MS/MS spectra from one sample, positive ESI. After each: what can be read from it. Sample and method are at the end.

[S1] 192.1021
192.1020   9999 <C11H14NO2+ (precursor)>
175.0964   794
174.0914   572 <C11H12NO+>
157.0860   1686
149.0838   2922 <C9H11NO+•>
147.8676   393
146.0969   763 <C10H12N+>
139.0755   564 <C8H11O2+>
99.0440   752 <C5H7O2+>
97.0650   383 <C6H9O+>
87.0441   577 <C4H7O2+>
78.0005   321
75.0446   547 <C3H7O2+>
68.9216   344
ID: Composition C11H14NO2+; not identified further. Retention time: 0.5 min.

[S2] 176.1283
159.1028   309
141.0912   9999 <C8H13O2+>
125.0028   409
123.0805   2193 <C8H11O+>
106.9923   360
97.0649   3918 <C6H9O+>
96.0810   409
95.0857   965 <C7H11+>
81.0701   645 <C6H9+>
77.9043   763
ID: Ion C8H18NO3+, likely [M+NH4]+ of C8H14O3; structure open. Retention time: 1.1 min.

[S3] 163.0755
163.0757   3610 <C10H11O2+ (precursor)>
139.9824   1631
135.0806   1252 <C9H11O+>
131.0494   2661 <C9H7O+>
105.0336   9999 <C7H5O+>
103.0544   706 <C8H7+>
99.0442   1310 <C5H7O2+>
85.0286   1675 <C4H5O2+>
77.8949   1337
69.0340   1282 <C4H5O+>
ID: Composition C10H11O2+; not identified further. Retention time: 0.8 min.

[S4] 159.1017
146.9619   144
141.0911   3906 <C8H13O2+>
141.0547   982
135.9453   175
128.9512   357
125.9609   125
123.0805   647 <C8H11O+>
123.0443   244
113.0963   216
113.0598   2136 <C6H9O2+>
99.0807   139
99.0442   281
97.0649   9999 <C6H9O+>
95.0857   639 <C7H11+>
95.0494   466 <C6H7O+>
85.0286   100
81.0701   935 <C6H9+>
79.0544   135
71.0495   1136 <C4H7O+>
70.0655   143
67.0547   266
55.9349   192
55.0184   298
ID: Ion C8H15O3+, likely [M+H]+ of C8H14O3; structure open. Retention time: 0.6 min.
Possible structures for C8H14O3 [M+H]+ (probability): 7-keto-n-caprylic acid, CC(=O)CCCCCC(=O)O: 0.10 | 3-(oxan-3-yl)propanoic acid, O=C(O)CCC1CCCOC1: 0.06 | 2-(2,5-dimethyloxolan-3-yl)acetic acid, CC1CC(CC(=O)O)C(C)O1: 0.04 | not listed: 0.80

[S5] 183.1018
183.1022   1628 <C10H15O3+ (precursor)>
165.0912   4834 <C10H13O2+>
165.0555   1180
155.0704   2632 <C8H11O3+>
147.0811   1810 <C10H11O+>
141.9592   998
140.0474   1869 <C7H8O3+•>
137.0964   3110 <C9H13O+>
137.0603   1999 <C8H9O2+>
133.0291   975
131.9750   1156
125.0600   3386 <C7H9O2+>
123.0806   5214 <C8H11O+>
123.0442   8656 <C7H7O2+>
119.0862   1291 <C9H11+>
113.9637   3982
111.0810   1401 <C7H11O+>
109.1019   1277 <C8H13+>
109.0653   1858 <C7H9O+>
99.0444   1900 <C5H7O2+>
97.0653   1799 <C6H9O+>
95.0857   2795 <C7H11+>
95.0493   9999 <C6H7O+>
93.0702   2201 <C7H9+>
85.0652   986 <C5H9O+>
81.0702   1315 <C6H9+>
71.0498   934 <C4H7O+>
67.0549   844 <C5H7+>
ID: Composition C10H15O3+; not identified further. Retention time: 0.4 min.

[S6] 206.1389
206.1385   5034 <C9H20NO4+ (precursor)>
188.1284   4292 <C9H18NO3+>
178.0488   200
174.1128   403
174.0778   287
171.0656   751
170.1178   1595 <C9H16NO2+>
160.1336   219
153.0917   439
142.1226   895 <C8H16NO+>
128.1070   1221
125.0599   340
113.0596   785 <C6H9O2+>
111.0805   280
103.0753   328 <C5H11O2+ (*C(O)C(C)(C)CO)>
102.0550   2573 <C4H8NO2+ (*C(=O)NCCCO)>
95.0604   272
95.0493   695 <C6H7O+>
86.0966   2114
85.0650   402 <C5H9O+>
84.0442   180 <C4H6NO+>
83.0493   288
76.0760   9999 <C3H10NO+>
74.0241   873 <C2H4NO2+>
69.0702   414 <C5H9+>
67.0545   207 <C5H7+>
59.0497   223 <C3H7O+>
58.0656   1319 <C3H8N+>
ID: Level 2: Dexpanthenol | C9H19NO4 | [M+H]+ | CC(C)(CO)C(O)C(=O)NCCCO A positional isomer or stereoisomer could give the same spectrum. (Fatty Acyls). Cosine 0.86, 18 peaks. Retention time: 0.4 min.

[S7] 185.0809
185.0809   604 <C9H13O4+ (precursor)>
167.1069   962
167.0711   1023 <C9H11O3+>
153.0548   596
149.0959   538
149.0598   1008 <C9H9O2+>
139.0756   2174 <C8H11O2+>
131.0853   358
125.0960   785
125.0599   9999 <C7H9O2+>
121.1009   674
121.0648   2131 <C8H9O+>
111.0805   1660 <C7H11O+>
111.0443   305
109.0650   1701 <C7H9O+>
107.0857   825
97.0649   1521 <C6H9O+>
95.0859   527 <C7H11+>
95.0494   438 <C6H7O+>
93.0700   844 <C7H9+>
85.0650   1235
84.9598   331
83.0494   363
81.0702   545 <C6H9+>
79.0545   818 <C6H7+>
71.0495   307 <C4H7O+>
69.0704   334 <C5H9+>
55.0185   422
ID: Level 3: related to the [M+H]+ ion of Hydroxyphenyllactic acid, O=C(O)C(O)Cc1ccc(O)cc1, with +H2 (+2.0157 Da). That gives C9H12O4 ([M+H]+). The formula is firmer than the structure. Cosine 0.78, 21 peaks. Retention time: 0.9 min.

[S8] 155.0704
155.0708   2333 <C8H11O3+ (precursor)>
140.0469   1824
137.0964   1074
137.0597   2761 <C8H9O2+>
129.0550   702
127.0758   2431 <C7H11O2+>
123.0441   1106 <C7H7O2+>
119.0492   822
113.0597   687 <C6H9O2+>
111.0442   6884 <C6H7O2+>
109.1013   2556
109.0650   7197 <C7H9O+>
99.0442   3396 <C5H7O2+>
97.0650   5610 <C6H9O+>
95.0857   3772
95.0493   7338 <C6H7O+>
93.0701   1974 <C7H9+>
91.0543   1132 <C7H7+>
85.0652   1565 <C5H9O+>
85.0286   1998 <C4H5O2+>
83.0494   2585 <C5H7O+>
81.0701   9999 <C6H9+>
79.0545   1474 <C6H7+>
71.0495   1623 <C4H7O+>
69.0703   671 <C5H9+>
67.0547   7421 <C5H7+>
55.0548   1059 <C4H7+>
55.0184   809 <C3H3O+>
ID: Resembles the [M+H]+ spectrum of 2-(hydroxymethyl)benzoic acid (O=C(O)c1ccccc1CO, m/z 153.0546); the precursor differs by +H2. So [M+H]+ of C8H10O3. Probably two more hydrogens (a reduced form); the site is not known. Treat the relationship as a lead only. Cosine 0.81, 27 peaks. Retention time: 1.0 min.

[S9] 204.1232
187.0961   2453 <C9H15O4+>
169.0861   7997 <C9H13O3+>
162.0768   768 <C6H12NO4+>
158.1178   745 <C8H16NO2+>
151.0756   1625 <C9H11O2+>
141.0911   9999 <C8H13O2+>
127.0754   2339 <C7H11O2+>
123.0803   1671 <C8H11O+>
114.0553   2986
111.0436   412 <C6H7O2+>
109.0649   3352 <C7H9O+>
99.0805   2129 <C6H11O+>
95.0857   721 <C7H11+>
86.0968   444
86.0602   3056
85.0286   490 <C4H5O2+>
81.0701   2900 <C6H9+>
76.9342   395
60.0449   1276
ID: Composition C9H18NO4+; not identified further. Retention time: 0.6 min.

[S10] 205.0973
188.0708   9999 <C11H10NO2+>
170.0604   447 <C11H8NO+>
159.0919   919 <C10H11N2+>
147.0418   102
146.0602   8446 <C9H8NO+>
144.0809   1217 <C10H10N+>
132.0808   479 <C9H10N+>
130.0650   140 <C9H8N+>
118.0652   834 <C8H8N+>
95.0128   208
ID: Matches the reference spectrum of Tryptophan. Formula C11H12N2O2, ion [M+H]+, structure NC(Cc1c[nH]c2ccccc12)C(=O)O. The spectrum does not separate it from O=C(O)CNCc1c[nH]c2ccccc12. Compound class: Indoles and derivatives. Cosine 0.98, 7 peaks. Retention time: 1.0 min.

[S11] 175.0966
175.0970   816 <C8H15O4+ (precursor)>
144.0252   519
143.0706   944 <C7H11O3+>
129.0184   417
125.0596   562 <C7H9O2+>
115.0753   887 <C6H11O2+>
111.0808   520 <C7H11O+>
111.0442   799 <C6H7O2+>
99.0445   2190 <C5H7O2+>
97.0649   1943 <C6H9O+>
95.0495   649 <C6H7O+>
93.0697   481 <C7H9+>
85.0695   418
85.0652   2248 <C5H9O+>
83.0493   1428 <C5H7O+>
81.0339   703 <C5H5O+>
77.8931   677
77.8888   725
75.0444   8969 <C3H7O2+>
69.0339   9999 <C4H5O+>
67.0543   465 <C5H7+>
55.0548   751 <C4H7+>
ID: Composition C8H15O4+; not identified further. Retention time: 0.7 min.

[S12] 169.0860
169.0856   1084 <C9H13O3+ (precursor)>
151.0872   1157
151.0758   2058 <C9H11O2+>
151.0391   2595
141.0915   2054 <C8H13O2+>
141.0657   954
141.0549   6410 <C7H9O3+>
133.0290   2197
127.0760   889 <C7H11O2+>
126.0316   1492 <C6H6O3+•>
125.0604   2312 <C7H9O2+>
123.1175   914
123.0807   5434 <C8H11O+>
123.0440   3647 <C7H7O2+>
121.0848   1421
111.0441   5102 <C6H7O2+>
109.0650   9999 <C7H9O+>
109.0289   1988 <C6H5O2+>
105.0701   1455 <C8H9+>
97.0650   1369 <C6H9O+>
95.0856   3051 <C7H11+>
95.0491   3393 <C6H7O+>
81.0702   5532 <C6H9+>
81.0337   930 <C5H5O+>
79.0548   1601 <C6H7+>
77.8803   862
70.0658   1055
67.0549   782 <C5H7+>
ID: Precursor ion composition C9H13O3+; no structure assigned. Retention time: 0.5 min.

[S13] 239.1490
239.1496   626 <C10H23O6+ (precursor)>
195.1227   229
179.0679   1127
177.1127   279
151.0966   251
133.0860   3840 <C6H13O3+>
107.0707   154
89.0598   9999 <C4H9O2+>
87.0440   188
ID: Composition C10H23O6+; not identified further. Class: Organooxygen compounds. Possibly formed in the source. Retention time: 0.6 min.

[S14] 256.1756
239.1492   5419 <C10H23O6+>
195.1234   389
177.1125   749 <C8H17O4+ (*CCOCCOCCOCCO)>
151.0970   517 <C6H15O4+ (*OCCOCCOCCO)>
133.0861   6005 <C6H13O3+ (*CCOCCOCCO)>
107.0704   193
89.0599   9999 <C4H9O2+ (*CCOCCO)>
ID: C10H22O6, seen as [M+NH4]+; assigned to pentaethylene glycol, OCCOCCOCCOCCOCCO. Class: Organooxygen compounds. Retention time: 0.8 min.
Possible structures for C10H22O6 [M+NH4]+ (probability): pentaethylene glycol, OCCOCCOCCOCCOCCO: 0.91 | not listed: 0.09

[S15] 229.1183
193.0870   256
183.1131   7821 <C9H15N2O2+>
175.0775   234
169.0861   1653 <C9H13O3+>
168.1018   272
167.0704   2135 <C9H11O3+>
165.0924   240
155.1185   772 <C8H15N2O+>
151.0759   1383 <C9H11O2+>
150.0923   224
147.0823   267
138.0921   931 <C8H12NO+>
133.0653   440 <C9H9O+>
125.0601   429 <C7H9O2+>
123.0810   333
123.0440   221
118.0864   4726 <C5H12NO2+>
116.0710   1355 <C5H10NO2+>
115.0867   312
105.0337   215
97.0651   206
95.0859   249
86.0969   876 <C5H12N+>
84.0446   5126 <C4H6NO+>
72.0811   6474 <C4H10N+>
70.0655   9999 <C4H8N+>
61.0402   389
55.0548   319
ID: Ion C10H17N2O4+, likely [M+H]+ of C10H16N2O4; structure open. Class: Carboxylic acids and derivatives. Retention time: 0.6 min.
Possible structures for C10H16N2O4 [M+H]+ (probability): Pyroglutamylvaline, CC(C)C(NC(=O)C1CCC(=O)N1)C(=O)O: 0.30 | 3-(3,6-dioxo-5-propan-2-ylpiperazin-2-yl)propanoic acid, CC(C)C1NC(=O)C(CCC(=O)O)NC1=O: 0.05 | not listed: 0.65

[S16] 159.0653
159.0652   255 <C7H11O4+ (precursor)>
155.1244   231
146.9615   269
141.0910   3237
141.0547   5136 <C7H9O3+>
139.0515   300
135.9456   434
128.9510   1433
123.0804   1117
123.0438   675 <C7H7O2+>
116.9456   227
113.0962   676
113.0598   9999 <C6H9O2+>
107.9506   277
99.0804   442
99.0443   1839 <C5H7O2+>
97.0649   6821 <C6H9O+>
95.0856   1810
95.0493   1803 <C6H7O+>
90.9479   233
85.0285   225
81.0701   1028 <C6H9+>
71.0495   5615 <C4H7O+>
70.0656   232
67.0546   848 <C5H7+>
55.9350   948
ID: Composition C7H11O4+; not identified further. Retention time: 0.7 min.

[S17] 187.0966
187.0962   450 <C9H15O4+ (precursor)>
169.0861   2719 <C9H13O3+>
151.0755   1887 <C9H11O2+>
141.0911   9999 <C8H13O2+>
141.0548   273
133.0645   243
129.0544   325
127.0756   3589 <C7H11O2+>
127.0392   320
126.0912   561
123.0804   4067 <C8H11O+>
111.0441   462 <C6H7O2+>
109.0649   4057 <C7H9O+>
105.0698   412 <C8H9+>
99.0805   4494 <C6H11O+>
99.0444   485 <C5H7O2+>
97.0650   1030 <C6H9O+>
95.0857   1935 <C7H11+>
95.0493   314
85.0650   268
85.0284   328
81.0701   7226 <C6H9+>
79.0545   781 <C6H7+>
77.8806   332
77.8766   299
71.0495   353
69.0341   230
57.0340   221
ID: Composition C9H15O4+; not identified further. Retention time: 0.6 min.

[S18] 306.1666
288.1558   911 <C12H22N3O5+>
239.1337   767
229.1193   802 <C10H17N2O4+>
219.1337   4440 <C9H19N2O4+>
201.1238   854 <C9H17N2O3+>
183.1122   731 <C9H15N2O2+>
175.0717   9530 <C6H11N2O4+>
173.1288   1717 <C8H17N2O2+>
147.0766   9999 <C5H11N2O3+>
132.1019   6430 <C6H14NO2+>
129.0658   4721 <C5H9N2O2+>
129.0578   766
102.0551   4804 <C4H8NO2+>
86.0965   6757 <C5H12N+>
84.0446   1784 <C4H6NO+>
60.0449   6537 <C2H6NO+>
59.9780   635
ID: Ion C12H24N3O6+, likely [M+H]+ of C12H23N3O6; structure open. Class: Polypeptides. Retention time: 0.5 min.
Possible structures for C12H23N3O6 [M+H]+ (probability): Ser-Ser-Leu, CC(C)CC(NC(=O)C(CO)NC(=O)C(N)CO)C(=O)O: 0.49 | Ser-Ser-Ile, CCC(C)C(NC(=O)C(CO)NC(=O)C(N)CO)C(=O)O: 0.10 | not listed: 0.41

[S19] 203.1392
185.0809   1317
167.0701   1202
157.1335   1920 <C8H17N2O+>
155.1069   1124
149.0599   1416
143.0707   1194 <C7H11O3+>
142.0863   738 <C7H12NO2+>
139.0756   2412 <C8H11O2+>
132.1019   9999 <C6H14NO2+>
128.0702   734 <C6H10NO2+>
127.0758   1449 <C7H11O2+>
125.0967   967 <C8H13O+>
125.0599   2683 <C7H9O2+>
121.0648   2267 <C8H9O+>
113.0961   1279 <C7H13O+>
111.0440   1142 <C6H7O2+>
109.0648   3510 <C7H9O+>
99.0442   1639 <C5H7O2+>
97.0648   1863 <C6H9O+>
96.0443   1656 <C5H6NO+>
93.0700   1036 <C7H9+>
86.0965   8754 <C5H12N+>
83.0494   1221 <C5H7O+>
77.8829   784
77.8789   1009
71.0496   1001 <C4H7O+>
69.0338   994 <C4H5O+>
61.0400   1385
ID: Ion C9H19N2O3+, likely [M+H]+ of C9H18N2O3; structure open. Class: Carboxylic acids and derivatives. Retention time: 0.5 min.
Possible structures for C9H18N2O3 [M+H]+ (probability): Ala-Leu, CC(C)CC(NC(=O)C(C)N)C(=O)O: 0.46 | Ala-Ile, CCC(C)C(NC(=O)C(C)N)C(=O)O: 0.21 | not listed: 0.33

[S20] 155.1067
155.1068   9784 <C9H15O2+ (precursor)>
140.0468   1839
137.0960   2666 <C9H13O+>
137.0598   3410
127.0756   3349 <C7H11O2+>
123.0440   1166
119.0859   981 <C9H11+>
111.0804   1098 <C7H11O+>
111.0442   7934 <C6H7O2+>
109.1011   3523 <C8H13+>
109.0650   7416 <C7H9O+>
99.0441   6025 <C5H7O2+>
97.0649   9999 <C6H9O+>
95.0856   6620 <C7H11+>
95.0492   9955 <C6H7O+>
93.0697   2334 <C7H9+>
85.0649   2536 <C5H9O+>
85.0286   1730 <C4H5O2+>
83.0494   1763 <C5H7O+>
81.0701   9818 <C6H9+>
79.0544   1535 <C6H7+>
77.9039   1058
71.0495   3069 <C4H7O+>
69.0701   1116 <C5H9+>
67.0546   9491 <C5H7+>
65.0390   934 <C5H5+>
55.0547   958 <C4H7+>
55.0184   1211 <C3H3O+>
ID: Ion C9H15O2+, likely [M+H]+ of C9H14O2; structure open. Retention time: 1.1 min.

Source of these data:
Species: Homo sapiens
Acquired on: Q Exactive
Material: skin swab
Study: Pharm vs Control Skin study
